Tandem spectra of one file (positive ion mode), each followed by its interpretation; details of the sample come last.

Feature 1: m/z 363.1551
ms2 = [(194.0811, 100, "C10H12NO3+"), (152.0704, 50, "C8H10NO2+"), (166.0861, 47, "C9H12NO2+"), (363.1525, 11, "C18H23N2O6+ precursor"), (345.1449, 10, "C18H21N2O5+ (H2O lost)"), (275.1395, 9, "C15H19N2O3+ (C3H4O3 lost)"), (303.1347, 7, "C16H19N2O4+ (C2H4O2 lost)"), (195.0852, 7), (70.0658, 6, "C4H8N+"), (86.0969, 6, "C5H12N+")]
-> Likely formula C18H22N2O6 ([M+H]+, ion C18H23N2O6+). RT 174 s.

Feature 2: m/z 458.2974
ms2 = [(72.0814, 100, "C4H10N+"), (228.1341, 49, "C10H18N3O3+"), (86.0970, 30, "C5H12N+"), (70.0657, 24, "C4H8N+"), (117.1024, 19, "C5H13N2O+"), (215.1392, 14, "C10H19N2O3+"), (84.0813, 13, "C5H10N+"), (211.1074, 12, "C10H15N2O3+"), (200.1400, 12, "C9H18N3O2+"), (129.1023, 11, "C6H13N2O+")]
-> Likely formula C21H39N5O6 ([M+H]+, ion C21H40N5O6+). RT 162 s.
Chance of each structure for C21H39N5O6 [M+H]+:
- 7% CC(C)CC(NC(=O)C(NC(=O)C(CCC(N)=O)NC(=O)C(N)C(C)C)C(C)C)C(=O)O (in silico)
- 3% CCC(C)C(NC(=O)C(NC(=O)C(CCC(N)=O)NC(=O)C(N)C(C)C)C(C)C)C(=O)O (in silico)
- 90% not listed

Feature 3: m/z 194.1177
ms2 = [(194.1174, 100, "C11H16NO2+ precursor"), (135.0440, 55, "C8H7O2+ (C3H9N lost)"), (58.0658, 17, "C3H8N+"), (123.0917, 14), (138.1272, 4, "C9H16N+ (C2O2 lost)"), (147.0800, 3, "C10H11O+ (CH5NO lost)"), (105.0698, 3, "C8H9+ (C3H7NO2 lost)"), (136.0471, 3), (133.1016, 3, "C10H13+ (CH3NO2 lost)"), (71.0858, 2, "C5H11+")]
-> Composition C11H16NO2+; not identified further. RT 161 s.
Chance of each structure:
- 35% 3,4-Methylenedioxy-N-methylamphetamine (MDMA), CNC(C)Cc1ccc2c(c1)OCO2 as [M+H]+
- 11% 1,3-Benzodioxolylbutanamine, CCC(N)Cc1ccc2c(c1)OCO2 as [M+H]+
- 3% 5-but-3-enyl-1,3-benzodioxole, C=CCCc1ccc2c(c1)OCO2 as [M+NH4]+
- 51% not listed

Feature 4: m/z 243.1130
ms2 = [(187.1229, 100, "C12H15N2+ (C2O2 lost)"), (215.1180, 71, "C13H15N2O+ (CO lost)"), (86.0971, 37), (160.1117, 33, "C11H14N+ (C3HNO2 lost)"), (170.0965, 21, "C12H12N+ (C2H3NO2 lost)"), (70.0658, 17, "C4H8N+"), (243.1130, 14, "C14H15N2O2+ precursor"), (215.1388, 10), (91.0550, 8, "C7H7+"), (160.0507, 7)]
-> Composition C14H15N2O2+; not identified further. RT 168 s.
Chance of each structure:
- 14% cyclo(6,7-en-Pro-Phe), O=C1NC(Cc2ccccc2)C(=O)N2CCC=C12 as [M+H]+
- 3% Penicillatide B, O=C1NC(O)(Cc2ccccc2)C(=O)N2CCCC12 as [M+H-H2O]+
- 83% not listed

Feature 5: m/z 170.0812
ms2 = [(86.0970, 100, "C5H12N+ (C3O3 lost)"), (128.0707, 66, "C6H10NO2+ (C2H2O lost)"), (110.0603, 41, "C6H8NO+ (C2H4O2 lost)"), (111.0441, 30, "C6H7O2+ (C2H5NO lost)"), (143.1179, 27), (82.0657, 13, "C5H8N+ (C3H4O3 lost)"), (83.0495, 11, "C5H7O+ (C3H5NO2 lost)"), (170.0806, 10, "C8H12NO3+ precursor"), (100.0760, 10, "C5H10NO+ (C3H2O2 lost)"), (69.0341, 7, "C4H5O+")]
-> Composition C8H12NO3+; not identified further. RT 166 s.

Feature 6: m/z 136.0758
ms2 = [(136.0756, 100, "C8H10NO+ precursor"), (91.0547, 42, "C7H7+ (CH3NO lost)"), (119.0492, 15, "C8H7O+ (NH3 lost)"), (95.0495, 10, "C6H7O+ (C2H3N lost)"), (108.0811, 9, "C7H10N+ (CO lost)"), (79.0548, 8, "C6H7+ (C2H3NO lost)"), (107.0861, 8), (93.0701, 7, "C7H9+ (HNCO lost)"), (81.0704, 5, "C6H9+ (C2HNO lost)"), (126.0552, 4)]
-> Composition C8H10NO+; not identified further. RT 172 s.

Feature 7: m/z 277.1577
ms2 = [(104.0532, 100, "C4H10NS+"), (146.1173, 70, "C7H16NO2+"), (56.0503, 45, "C3H6N+"), (149.0959, 39, "C10H13O+"), (86.0968, 36, "C5H12N+"), (61.0112, 16, "C2H5S+"), (74.0606, 15, "C3H8NO+"), (120.0809, 10, "C8H10N+"), (84.0813, 7, "C5H10N+"), (105.0701, 7, "C8H9+")]
-> Likely formula C12H24N2O3S ([M+H]+, ion C12H25N2O3S+). Likely class: Carboxylic acids and derivatives. RT 178 s.
Chance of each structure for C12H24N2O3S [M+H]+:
- 18% COC(=O)C(CC(C)C)NC(=O)C(N)CCSC (in silico)
- 82% not listed

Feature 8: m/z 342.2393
ms2 = [(70.0658, 100, "C4H8N+"), (229.1545, 83, "C11H21N2O3+"), (86.0969, 59, "C5H12N+"), (183.1486, 38, "C10H19N2O+"), (72.0814, 27, "C4H10N+"), (260.1647, 24), (211.1441, 22, "C11H19N2O2+"), (84.0813, 18, "C5H10N+"), (342.2385, 11, "C17H32N3O4+ precursor"), (129.1024, 9, "C6H13N2O+")]
-> Tentative: diprotin A (C17H31N3O4, [M+H]+), CCC(C)C(N)C(=O)N1CCCC1C(=O)NC(C(=O)O)C(C)CC, or a close isomer. Compound class: Organic acids and derivatives / Carboxylic acids and derivatives. RT 164 s.

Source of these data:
Source: Rattus norvegicus
Mass spectrometer: Q Exactive
Study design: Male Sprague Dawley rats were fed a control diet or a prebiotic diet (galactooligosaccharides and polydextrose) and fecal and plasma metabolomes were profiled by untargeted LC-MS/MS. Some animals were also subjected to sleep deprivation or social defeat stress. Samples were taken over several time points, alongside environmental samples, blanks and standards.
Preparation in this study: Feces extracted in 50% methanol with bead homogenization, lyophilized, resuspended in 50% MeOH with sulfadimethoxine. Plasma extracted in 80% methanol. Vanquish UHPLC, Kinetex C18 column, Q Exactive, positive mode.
Material: feces
Method: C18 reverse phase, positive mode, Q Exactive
Sleep: sleep deprivation
Treatment: prebiotic diet (GOS and polydextrose)
Time: time point 3
Strain: Sprague Dawley
Extract: methanol-water methanol-water (1:1)
Latitude and longitude as deposited: 42.06 N, 87.67 W
Study: ONR Primary - Stool and Plasma
